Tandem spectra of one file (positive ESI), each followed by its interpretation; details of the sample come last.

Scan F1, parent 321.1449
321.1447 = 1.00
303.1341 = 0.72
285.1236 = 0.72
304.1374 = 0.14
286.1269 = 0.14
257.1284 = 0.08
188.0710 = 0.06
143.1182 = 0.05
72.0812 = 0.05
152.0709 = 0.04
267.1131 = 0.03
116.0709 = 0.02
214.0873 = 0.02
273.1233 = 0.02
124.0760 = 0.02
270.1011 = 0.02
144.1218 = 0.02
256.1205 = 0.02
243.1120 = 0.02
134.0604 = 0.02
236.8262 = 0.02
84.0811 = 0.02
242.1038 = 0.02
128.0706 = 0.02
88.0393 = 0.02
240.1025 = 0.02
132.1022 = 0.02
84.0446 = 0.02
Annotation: C16H21N2O5+; most likely C16H20N2O5 as [M+H]+. No structure assigned. Confidence 0.78. Observed at 64 s.
Ranked candidates for C16H20N2O5 [M+H]+: Cc1ncc(CO)c(Cc2nc(C)c(O)c(CO)c2CO)c1O 0.33; CC1=C(O)C(=CO)C(CO)=CN1Cc1cnc(C)c(O)c1CO 0.13; Cc1ncc(CO)c(CO)c1Oc1c(C)ncc(CO)c1CO 0.08; Cc1ncc(Cc2nc(C)c(O)c(CO)c2CO)c(CO)c1O 0.04; Cc1ncc(COCc2c(CO)cnc(C)c2O)c(CO)c1O 0.03; something else 0.39
Peak formulas, by exact mass: 321.1447 C16H21N2O5+ precursor; 303.1341 C16H19N2O4+ (H2O lost); 285.1236 C16H17N2O3+ (2 H2O lost); 267.1131 C16H15N2O2+ (3 H2O lost); 257.1284 C15H17N2O2+ (CH2O2 + H2O lost); 188.0710 C11H10NO2+ (C5H11NO3 lost); 152.0709 C8H10NO2+ (C8H11NO3 lost); 143.1182 C7H15N2O+ (C9H6O4 lost); 72.0812 C4H10N+

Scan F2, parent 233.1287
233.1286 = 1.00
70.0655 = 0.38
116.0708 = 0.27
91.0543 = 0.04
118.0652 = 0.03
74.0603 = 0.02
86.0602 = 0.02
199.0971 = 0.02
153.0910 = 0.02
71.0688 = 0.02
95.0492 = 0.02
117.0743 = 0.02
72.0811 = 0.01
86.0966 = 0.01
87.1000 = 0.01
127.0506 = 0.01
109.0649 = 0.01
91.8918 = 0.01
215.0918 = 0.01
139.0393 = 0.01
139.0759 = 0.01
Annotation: The ion is C13H17N2O2+. Class: Carboxylic acids and derivatives. Confidence 0.99. Observed at 64 s.
Peak formulas, by exact mass: 233.1286 C13H17N2O2+ precursor; 153.0910 C9H13O2+ (C4H4N2 lost); 118.0652 C8H8N+ (C5H9NO2 lost); 116.0708 C5H10NO2+ (C8H7N lost); 95.0492 C6H7O+ (C7H10N2O lost); 91.0543 C7H7+ (C6H10N2O2 lost); 86.0602 C4H8NO+ (C9H9NO lost); 74.0603 C3H8NO+ (C10H9NO lost); 70.0655 C4H8N+ (C9H9NO2 lost)

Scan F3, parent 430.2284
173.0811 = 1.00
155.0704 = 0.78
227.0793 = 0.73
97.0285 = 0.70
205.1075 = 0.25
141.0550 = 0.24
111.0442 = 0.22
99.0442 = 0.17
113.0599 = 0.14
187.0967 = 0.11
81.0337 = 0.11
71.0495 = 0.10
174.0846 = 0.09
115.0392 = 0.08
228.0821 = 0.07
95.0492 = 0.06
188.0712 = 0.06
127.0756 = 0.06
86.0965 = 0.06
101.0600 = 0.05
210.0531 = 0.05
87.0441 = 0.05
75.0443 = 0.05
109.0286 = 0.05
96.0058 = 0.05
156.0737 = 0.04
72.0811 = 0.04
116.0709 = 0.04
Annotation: The ion is C17H36NO11+. Class: Organooxygen compounds. Confidence 0.98. Observed at 67 s.
Peak formulas, by exact mass: 227.0793 C10H13NO5+•; 205.1075 C9H17O5+; 188.0712 C11H10NO2+; 187.0967 C9H15O4+; 173.0811 C8H13O4+; 155.0704 C8H11O3+; 141.0550 C7H9O3+; 127.0756 C7H11O2+; 115.0392 C5H7O3+; 113.0599 C6H9O2+; 111.0442 C6H7O2+; 109.0286 C6H5O2+; 101.0600 C5H9O2+; 99.0442 C5H7O2+; 97.0285 C5H5O2+; 95.0492 C6H7O+; 87.0441 C4H7O2+; 81.0337 C5H5O+; 75.0443 C3H7O2+; 71.0495 C4H7O+

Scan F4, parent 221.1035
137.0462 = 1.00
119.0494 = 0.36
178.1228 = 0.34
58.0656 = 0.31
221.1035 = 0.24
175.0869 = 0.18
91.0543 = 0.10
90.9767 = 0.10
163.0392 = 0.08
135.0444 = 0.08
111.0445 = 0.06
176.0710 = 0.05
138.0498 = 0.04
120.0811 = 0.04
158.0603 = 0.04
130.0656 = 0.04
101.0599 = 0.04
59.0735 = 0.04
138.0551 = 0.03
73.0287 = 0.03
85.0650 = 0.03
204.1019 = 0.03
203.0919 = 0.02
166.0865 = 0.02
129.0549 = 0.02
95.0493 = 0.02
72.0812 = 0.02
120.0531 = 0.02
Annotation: C10H13N4O2+; most likely C10H12N4O2 as [M+H]+. No structure assigned. Class: Imidazopyrimidines. Confidence 0.95. Observed at 69 s.
Ranked candidates for C10H12N4O2 [M+H]+: 2-(6-oxo-1H-purin-9-yl)pentanal, CCCC(C=O)n1cnc2c(=O)[nH]cnc21 0.07; 9-[(E)-4-hydroxy-3-methylbut-2-enyl]-1H-purin-6-one, CC(=CCn1cnc2c(=O)[nH]cnc21)CO 0.07; something else 0.86
Peak formulas, by exact mass: 221.1035 C10H13N4O2+ precursor; 137.0462 C5H5N4O+ (C5H8O lost); 135.0444 C8H7O2+ (C2H6N4 lost); 130.0656 C9H8N+ (CH5N3O2 lost); 120.0811 C8H10N+ (C2H3N3O2 lost); 119.0494 C8H7O+ (C2H6N4O lost); 111.0445 C6H7O2+ (C4H6N4 lost); 101.0599 C5H9O2+ (C5H4N4 lost); 91.0543 C7H7+ (C3H6N4O2 lost); 58.0656 C3H8N+ (C7H5N3O2 lost)

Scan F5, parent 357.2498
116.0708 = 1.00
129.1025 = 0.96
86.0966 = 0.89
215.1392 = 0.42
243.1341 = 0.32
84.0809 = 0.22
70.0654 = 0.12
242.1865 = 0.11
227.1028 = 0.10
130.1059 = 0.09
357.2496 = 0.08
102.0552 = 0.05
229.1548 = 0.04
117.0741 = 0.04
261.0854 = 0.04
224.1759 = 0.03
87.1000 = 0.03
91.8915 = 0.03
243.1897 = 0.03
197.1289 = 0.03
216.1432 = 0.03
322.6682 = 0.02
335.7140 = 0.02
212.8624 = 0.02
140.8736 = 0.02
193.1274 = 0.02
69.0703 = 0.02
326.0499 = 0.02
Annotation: C17H33N4O4+; most likely C17H32N4O4 as [M+H]+. No structure assigned. Class: Carboxylic acids and derivatives. Confidence 1.00. Observed at 69 s.
Peak formulas, by exact mass: 357.2496 C17H33N4O4+ precursor; 243.1341 C11H19N2O4+ (C6H14N2 lost); 242.1865 C12H24N3O2+ (C5H9NO2 lost); 227.1028 C10H15N2O4+ (C7H18N2 lost); 215.1392 C10H19N2O3+ (C7H14N2O lost); 129.1025 C6H13N2O+; 116.0708 C5H10NO2+; 102.0552 C4H8NO2+; 86.0966 C5H12N+; 84.0809 C5H10N+; 70.0654 C4H8N+

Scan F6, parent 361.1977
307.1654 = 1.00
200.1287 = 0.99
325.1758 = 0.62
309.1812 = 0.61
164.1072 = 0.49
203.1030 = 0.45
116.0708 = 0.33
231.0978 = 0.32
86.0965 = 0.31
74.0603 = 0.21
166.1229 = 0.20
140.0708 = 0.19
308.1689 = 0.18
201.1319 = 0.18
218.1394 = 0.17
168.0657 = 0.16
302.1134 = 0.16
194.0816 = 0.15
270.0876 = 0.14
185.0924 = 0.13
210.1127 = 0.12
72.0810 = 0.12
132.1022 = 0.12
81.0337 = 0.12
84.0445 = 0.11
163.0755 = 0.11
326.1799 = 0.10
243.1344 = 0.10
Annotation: C16H29N2O7+; most likely C16H28N2O7 as [M+H]+. No structure assigned. Confidence 0.80. Observed at 78 s.
Peak formulas, by exact mass: 325.1758 C16H25N2O5+ (2 H2O lost); 307.1654 C16H23N2O4+ (3 H2O lost); 243.1344 C11H19N2O4+ (C5H10O3 lost); 231.0978 C9H15N2O5+ (C7H14O2 lost); 218.1394 C10H20NO4+ (C6H9NO3 lost); 210.1127 C11H16NO3+ (C5H13NO4 lost); 203.1030 C8H15N2O4+ (C8H14O3 lost); 200.1287 C10H18NO3+ (C6H11NO4 lost); 194.0816 C10H12NO3+ (C6H17NO4 lost); 185.0924 C8H13N2O3+ (C8H16O4 lost); 168.0657 C8H10NO3+ (C8H19NO4 lost); 166.1229 C10H16NO+ (C6H13NO6 lost); 164.1072 C10H14NO+ (C6H15NO6 lost); 163.0755 C10H11O2+ (C6H18N2O5 lost); 140.0708 C7H10NO2+; 132.1022 C6H14NO2+; 116.0708 C5H10NO2+; 86.0965 C5H12N+; 84.0445 C4H6NO+; 81.0337 C5H5O+; 74.0603 C3H8NO+; 72.0810 C4H10N+

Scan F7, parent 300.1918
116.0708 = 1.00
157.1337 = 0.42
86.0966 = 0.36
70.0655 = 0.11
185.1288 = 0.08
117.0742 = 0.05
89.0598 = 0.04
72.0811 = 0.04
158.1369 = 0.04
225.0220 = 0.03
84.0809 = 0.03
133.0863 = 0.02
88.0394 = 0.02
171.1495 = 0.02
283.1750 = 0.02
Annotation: C14H26N3O4+; most likely C14H25N3O4 as [M+H]+. No structure assigned. Class: Carboxylic acids and derivatives. Confidence 0.98. Observed at 90 s.
Ranked candidates for C14H25N3O4 [M+H]+: Ala-Ile-Pro, CCC(C)C(NC(=O)C(C)N)C(=O)N1CCCC1C(=O)O 0.11; Ala-Leu-Pro, CC(C)CC(NC(=O)C(C)N)C(=O)N1CCCC1C(=O)O 0.09; something else 0.80
Peak formulas, by exact mass: 185.1288 C9H17N2O2+ (C5H9NO2 lost); 157.1337 C8H17N2O+ (C6H9NO3 lost); 116.0708 C5H10NO2+ (C9H16N2O2 lost); 86.0966 C5H12N+; 70.0655 C4H8N+

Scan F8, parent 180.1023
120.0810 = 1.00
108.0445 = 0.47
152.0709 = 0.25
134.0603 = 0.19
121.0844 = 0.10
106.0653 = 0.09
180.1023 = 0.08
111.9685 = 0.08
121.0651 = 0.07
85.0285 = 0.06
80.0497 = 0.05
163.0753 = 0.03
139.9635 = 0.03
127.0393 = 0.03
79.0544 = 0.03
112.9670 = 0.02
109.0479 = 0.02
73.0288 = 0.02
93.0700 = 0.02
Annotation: [M+H]+ of C10H13NO2: Methyl l-phenylalaninate, COC(=O)C(N)Cc1ccccc1. Class: Carboxylic acids and derivatives. Confidence 0.91. Observed at 95 s.
Ranked candidates for C10H13NO2 [M+H]+: Methyl l-phenylalaninate, COC(=O)C(N)Cc1ccccc1 0.91; something else 0.09
Peak formulas, by exact mass: 180.1023 C10H14NO2+ precursor; 152.0709 C8H10NO2+ (C2H4 lost); 134.0603 C8H8NO+ (C2H6O lost); 121.0651 C8H9O+ (C2H5NO lost); 120.0810 C8H10N+ phenylalanine immonium; 108.0445 C6H6NO+ (C4H8O lost); 106.0653 C7H8N+ (C3H6O2 lost); 85.0285 C4H5O2+ (C6H9N lost); 80.0497 C5H6N+ (C5H8O2 lost)

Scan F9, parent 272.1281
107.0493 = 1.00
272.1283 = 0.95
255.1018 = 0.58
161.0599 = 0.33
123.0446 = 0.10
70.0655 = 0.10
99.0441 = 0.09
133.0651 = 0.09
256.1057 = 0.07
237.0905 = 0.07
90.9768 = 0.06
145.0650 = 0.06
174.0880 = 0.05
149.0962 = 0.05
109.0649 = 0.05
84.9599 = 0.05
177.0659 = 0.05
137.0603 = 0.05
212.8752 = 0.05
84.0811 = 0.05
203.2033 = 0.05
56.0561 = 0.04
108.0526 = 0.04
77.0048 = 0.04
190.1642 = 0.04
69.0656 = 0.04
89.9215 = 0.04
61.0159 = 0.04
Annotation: Tentative: Higenamine (C16H17NO3, [M+H]+), Oc1ccc(CC2NCCc3cc(O)c(O)cc32)cc1, or a close isomer. (Organoheterocyclic compounds > Isoquinolines and derivatives). Observed at 95 s.
Peak formulas, by exact mass: 272.1283 C16H18NO3+ precursor; 255.1018 C16H15O3+ (NH3 lost); 237.0905 C16H13O2+ (H2O + NH3 lost); 161.0599 C10H9O2+ (C6H9NO lost); 145.0650 C10H9O+ (C6H9NO2 lost); 123.0446 C7H7O2+ (C9H11NO lost); 107.0493 C7H7O+ (C9H11NO2 lost)

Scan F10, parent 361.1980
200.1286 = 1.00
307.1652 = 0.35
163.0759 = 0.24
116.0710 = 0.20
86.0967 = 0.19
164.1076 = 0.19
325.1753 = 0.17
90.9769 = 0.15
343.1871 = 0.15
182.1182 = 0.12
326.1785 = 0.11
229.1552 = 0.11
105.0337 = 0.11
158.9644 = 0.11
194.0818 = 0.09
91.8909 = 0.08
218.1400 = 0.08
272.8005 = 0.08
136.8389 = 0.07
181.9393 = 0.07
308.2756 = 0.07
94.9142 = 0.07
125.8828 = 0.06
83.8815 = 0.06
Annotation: C16H29N2O7+; most likely C16H28N2O7 as [M+H]+. No structure assigned. Class: Carboxylic acids and derivatives. Confidence 0.92. Observed at 106 s.
Peak formulas, by exact mass: 343.1871 C16H27N2O6+ (H2O lost); 325.1753 C16H25N2O5+ (2 H2O lost); 307.1652 C16H23N2O4+ (3 H2O lost); 229.1552 C11H21N2O3+ (C5H8O4 lost); 218.1400 C10H20NO4+ (C6H9NO3 lost); 200.1286 C10H18NO3+ (C6H11NO4 lost); 194.0818 C10H12NO3+ (C6H17NO4 lost); 182.1182 C10H16NO2+ (C6H13NO5 lost); 164.1076 C10H14NO+ (C6H15NO6 lost); 163.0759 C10H11O2+ (C6H18N2O5 lost); 116.0710 C5H10NO2+; 105.0337 C7H5O+; 86.0967 C5H12N+

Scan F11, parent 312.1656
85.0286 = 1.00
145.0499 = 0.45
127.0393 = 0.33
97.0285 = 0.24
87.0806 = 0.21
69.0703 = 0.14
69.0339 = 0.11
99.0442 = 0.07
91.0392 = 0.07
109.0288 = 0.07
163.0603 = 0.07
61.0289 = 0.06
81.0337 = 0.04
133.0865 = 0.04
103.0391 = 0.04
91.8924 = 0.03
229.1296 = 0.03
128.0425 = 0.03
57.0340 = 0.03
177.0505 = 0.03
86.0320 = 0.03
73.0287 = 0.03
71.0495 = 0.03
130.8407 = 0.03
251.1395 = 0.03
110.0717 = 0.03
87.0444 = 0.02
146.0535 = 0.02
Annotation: C12H26NO8+; most likely C12H22O8 as [M+NH4]+. No structure assigned. Confidence 0.97. Observed at 108 s.
Peak formulas, by exact mass: 163.0603 C6H11O5+ (C6H15NO3 lost); 145.0499 C6H9O4+ (C6H17NO4 lost); 133.0865 C6H13O3+ (C6H13NO5 lost); 127.0393 C6H7O3+ (C6H19NO5 lost); 109.0288 C6H5O2+; 103.0391 C4H7O3+; 99.0442 C5H7O2+; 97.0285 C5H5O2+; 91.0392 C3H7O3+; 87.0806 C5H11O+; 85.0286 C4H5O2+; 81.0337 C5H5O+; 69.0703 C5H9+; 69.0339 C4H5O+; 61.0289 C2H5O2+

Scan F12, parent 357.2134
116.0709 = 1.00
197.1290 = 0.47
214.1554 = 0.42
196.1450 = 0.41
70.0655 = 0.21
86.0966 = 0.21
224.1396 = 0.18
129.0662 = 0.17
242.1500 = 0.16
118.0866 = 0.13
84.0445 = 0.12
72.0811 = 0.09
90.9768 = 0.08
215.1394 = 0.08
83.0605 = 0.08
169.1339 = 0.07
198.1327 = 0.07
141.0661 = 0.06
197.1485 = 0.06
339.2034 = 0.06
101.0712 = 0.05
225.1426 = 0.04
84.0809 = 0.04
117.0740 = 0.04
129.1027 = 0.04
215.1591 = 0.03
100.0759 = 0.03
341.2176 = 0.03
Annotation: C16H29N4O5+; most likely C16H28N4O5 as [M+H]+. No structure assigned. Class: Carboxylic acids and derivatives. Confidence 0.97. Observed at 112 s.
Ranked candidates for C16H28N4O5 [M+H]+: Gln-Leu-Pro, CC(C)CC(NC(=O)C(N)CCC(N)=O)C(=O)N1CCCC1C(=O)O 0.46; Gln-Ile-Pro, CCC(C)C(NC(=O)C(N)CCC(N)=O)C(=O)N1CCCC1C(=O)O 0.12; something else 0.42
Peak formulas, by exact mass: 339.2034 C16H27N4O4+ (H2O lost); 242.1500 C11H20N3O3+ (C5H9NO2 lost); 224.1396 C11H18N3O2+ (C5H11NO3 lost); 215.1394 C10H19N2O3+ (C6H10N2O2 lost); 214.1554 C10H20N3O2+ (C6H9NO3 lost); 197.1290 C10H17N2O2+ (C6H12N2O3 lost); 196.1450 C10H18N3O+ (C6H11NO4 lost); 169.1339 C9H17N2O+ (C7H12N2O4 lost); 141.0661 C6H9N2O2+; 129.0662 C5H9N2O2+; 118.0866 C5H12NO2+; 116.0709 C5H10NO2+; 101.0712 C4H9N2O+; 86.0966 C5H12N+; 84.0445 C4H6NO+; 83.0605 C4H7N2+; 72.0811 C4H10N+; 70.0655 C4H8N+

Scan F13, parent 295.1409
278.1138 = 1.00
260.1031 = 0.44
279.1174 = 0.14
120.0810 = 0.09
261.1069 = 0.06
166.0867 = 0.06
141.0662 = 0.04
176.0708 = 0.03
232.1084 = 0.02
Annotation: C13H19N4O4+; most likely C13H15N3O4 as [M+NH4]+. No structure assigned. Confidence 0.81. Observed at 115 s.
Peak formulas, by exact mass: 278.1138 C13H16N3O4+ (NH3 lost); 260.1031 C13H14N3O3+ (H2O + NH3 lost); 166.0867 C9H12NO2+ (C4H7N3O2 lost); 120.0810 C8H10N+ (C5H9N3O4 lost)

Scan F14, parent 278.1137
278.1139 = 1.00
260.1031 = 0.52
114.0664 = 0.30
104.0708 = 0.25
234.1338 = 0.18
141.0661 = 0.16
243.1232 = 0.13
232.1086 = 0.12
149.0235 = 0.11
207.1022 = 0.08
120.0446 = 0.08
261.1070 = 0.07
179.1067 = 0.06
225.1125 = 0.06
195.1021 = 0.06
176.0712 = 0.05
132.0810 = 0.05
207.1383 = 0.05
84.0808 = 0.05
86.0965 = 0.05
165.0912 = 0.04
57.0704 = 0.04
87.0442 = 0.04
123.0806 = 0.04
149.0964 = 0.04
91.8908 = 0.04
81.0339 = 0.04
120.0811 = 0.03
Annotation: The ion is C13H16N3O4+. Confidence 0.97. Observed at 116 s.
Peak formulas, by exact mass: 278.1139 C13H16N3O4+ precursor; 260.1031 C13H14N3O3+ (H2O lost); 232.1086 C12H14N3O2+ (CH2O2 lost); 207.1022 C12H15O3+ (CHN3O lost); 195.1021 C11H15O3+ (C2HN3O lost); 179.1067 C11H15O2+ (C2HN3O2 lost); 176.0712 C10H10NO2+ (C3H6N2O2 lost); 165.0912 C10H13O2+ (C3H3N3O2 lost); 149.0964 C10H13O+ (C3H3N3O3 lost); 149.0235 C8H5O3+ (C5H11N3O lost); 141.0661 C6H9N2O2+ (C7H7NO2 lost); 132.0810 C9H10N+ (C4H6N2O4 lost); 123.0806 C8H11O+ (C5H5N3O3 lost); 120.0811 C8H10N+ (C5H6N2O4 lost); 120.0446 C7H6NO+ (C6H10N2O3 lost); 114.0664 C4H8N3O+ (C9H8O3 lost); 104.0708 C4H10NO2+ (C9H6N2O2 lost); 87.0442 C4H7O2+ (C9H9N3O2 lost); 86.0965 C5H12N+ (C8H4N2O4 lost); 84.0808 C5H10N+ (C8H6N2O4 lost); 81.0339 C5H5O+ (C8H11N3O3 lost); 57.0704 C4H9+

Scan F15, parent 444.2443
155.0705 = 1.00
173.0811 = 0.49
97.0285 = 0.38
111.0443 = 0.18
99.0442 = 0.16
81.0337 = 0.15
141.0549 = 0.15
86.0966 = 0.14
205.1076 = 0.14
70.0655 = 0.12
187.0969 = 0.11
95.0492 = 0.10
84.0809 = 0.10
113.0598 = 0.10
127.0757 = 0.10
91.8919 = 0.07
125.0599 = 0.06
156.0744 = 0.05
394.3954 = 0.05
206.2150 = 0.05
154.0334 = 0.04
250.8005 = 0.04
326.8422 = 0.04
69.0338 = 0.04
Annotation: C18H38NO11+; most likely C18H34O11 as [M+NH4]+. No structure assigned. Class: Organooxygen compounds. Confidence 0.94. Observed at 117 s.
Ranked candidates for C18H34O11 [M+NH4]+: COCC1OC(OC2C(COC)OC(O)C(OC)C2OC)C(OC)C(OC)C1O 0.27; COCC1OC(OC2C(CO)OC(O)C(OC)C2OC)C(OC)C(OC)C1OC 0.06; something else 0.67
Peak formulas, by exact mass: 205.1076 C9H17O5+; 187.0969 C9H15O4+; 173.0811 C8H13O4+; 155.0705 C8H11O3+; 141.0549 C7H9O3+; 127.0757 C7H11O2+; 125.0599 C7H9O2+; 113.0598 C6H9O2+; 111.0443 C6H7O2+; 99.0442 C5H7O2+; 97.0285 C5H5O2+; 95.0492 C6H7O+; 81.0337 C5H5O+

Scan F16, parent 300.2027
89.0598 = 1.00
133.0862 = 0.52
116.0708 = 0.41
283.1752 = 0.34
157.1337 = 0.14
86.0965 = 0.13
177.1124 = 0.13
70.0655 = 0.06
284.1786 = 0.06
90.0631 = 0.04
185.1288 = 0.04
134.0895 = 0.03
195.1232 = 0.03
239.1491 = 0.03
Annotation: The ion is C12H30NO7+. Class: Organooxygen compounds. Confidence 1.00. Observed at 118 s.
Peak formulas, by exact mass: 283.1752 C12H27O7+ (NH3 lost); 133.0862 C6H13O3+ (C6H17NO4 lost); 89.0598 C4H9O2+

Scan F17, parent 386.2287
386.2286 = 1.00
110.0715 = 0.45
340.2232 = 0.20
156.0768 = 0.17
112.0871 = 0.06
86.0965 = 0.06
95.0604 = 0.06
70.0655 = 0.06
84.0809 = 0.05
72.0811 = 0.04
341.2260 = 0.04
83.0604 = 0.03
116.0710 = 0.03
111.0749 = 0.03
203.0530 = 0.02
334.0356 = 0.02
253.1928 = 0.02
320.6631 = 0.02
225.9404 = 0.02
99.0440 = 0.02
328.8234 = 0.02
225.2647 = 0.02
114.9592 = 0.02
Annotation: Tentative composition C18H32N3O6+. Class: Carboxylic acids and derivatives. Confidence 0.89. Observed at 118 s.
Peak formulas, by exact mass: 386.2286 C18H32N3O6+ precursor; 340.2232 C17H30N3O4+ (CH2O2 lost); 156.0768 C6H10N3O2+; 116.0710 C5H10NO2+; 112.0871 C5H10N3+; 110.0715 C5H8N3+; 95.0604 C5H7N2+; 86.0965 C5H12N+; 84.0809 C5H10N+; 83.0604 C4H7N2+; 72.0811 C4H10N+; 70.0655 C4H8N+

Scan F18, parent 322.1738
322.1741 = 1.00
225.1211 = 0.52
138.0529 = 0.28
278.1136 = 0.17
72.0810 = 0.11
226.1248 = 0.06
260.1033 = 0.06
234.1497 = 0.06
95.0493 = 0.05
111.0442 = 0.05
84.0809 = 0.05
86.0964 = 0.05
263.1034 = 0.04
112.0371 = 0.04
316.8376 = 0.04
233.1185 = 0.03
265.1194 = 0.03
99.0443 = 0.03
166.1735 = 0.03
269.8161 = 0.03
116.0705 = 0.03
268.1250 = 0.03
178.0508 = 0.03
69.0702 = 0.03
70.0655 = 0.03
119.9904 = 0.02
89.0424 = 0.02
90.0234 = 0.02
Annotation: C14H25N3NaO4+; most likely C14H25N3O4 as [M+Na]+. No structure assigned. Confidence 0.95. Observed at 120 s.
Peak formulas, by exact mass: 322.1741 C14H25N3NaO4+ precursor; 234.1497 C14H20NO2+ (H5N2NaO2 lost); 225.1211 C9H18N2NaO3+ (C5H7NO lost); 138.0529 C5H9NNaO2+ (C9H16N2O2 lost); 116.0705 C5H10NO2+; 112.0371 C3H7NNaO2+; 111.0442 C6H7O2+; 99.0443 C5H7O2+; 95.0493 C6H7O+; 86.0964 C5H12N+; 84.0809 C5H10N+; 72.0810 C4H10N+; 70.0655 C4H8N+; 69.0702 C5H9+

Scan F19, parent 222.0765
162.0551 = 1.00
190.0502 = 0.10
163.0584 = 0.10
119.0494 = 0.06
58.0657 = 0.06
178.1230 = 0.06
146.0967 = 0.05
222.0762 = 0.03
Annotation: The ion is C11H12NO4+. Confidence 0.97. Observed at 120 s.
Peak formulas, by exact mass: 222.0762 C11H12NO4+ precursor; 190.0502 C10H8NO3+ (CH4O lost); 162.0551 C9H8NO2+ (C2H4O2 lost); 119.0494 C8H7O+ (C3H5NO3 lost); 58.0657 C3H8N+ (C8H4O4 lost)

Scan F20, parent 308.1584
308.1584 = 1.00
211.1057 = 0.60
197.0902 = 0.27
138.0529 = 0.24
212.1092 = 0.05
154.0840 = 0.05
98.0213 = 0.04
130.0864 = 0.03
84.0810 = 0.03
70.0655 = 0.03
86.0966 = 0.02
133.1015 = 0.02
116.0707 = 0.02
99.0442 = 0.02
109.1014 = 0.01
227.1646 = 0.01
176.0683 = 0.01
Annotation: C13H23N3NaO4+; most likely C13H23N3O4 as [M+Na]+. No structure assigned. Confidence 0.98. Observed at 122 s.
Peak formulas, by exact mass: 308.1584 C13H23N3NaO4+ precursor; 211.1057 C8H16N2NaO3+ (C5H7NO lost); 197.0902 C7H14N2NaO3+ (C6H9NO lost); 154.0840 C6H13NNaO2+ (C7H10N2O2 lost); 138.0529 C5H9NNaO2+ (C8H14N2O2 lost); 130.0864 C6H12NO2+ (C7H11N2NaO2 lost); 98.0213 C2H5NNaO2+; 84.0810 C5H10N+; 70.0655 C4H8N+

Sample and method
Sample origin: Homo sapiens
Acquired on: Q Exactive
Study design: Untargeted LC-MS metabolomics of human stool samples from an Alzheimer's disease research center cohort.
Material: stool
Project: U19 Stanford ADRC Samples
Accession: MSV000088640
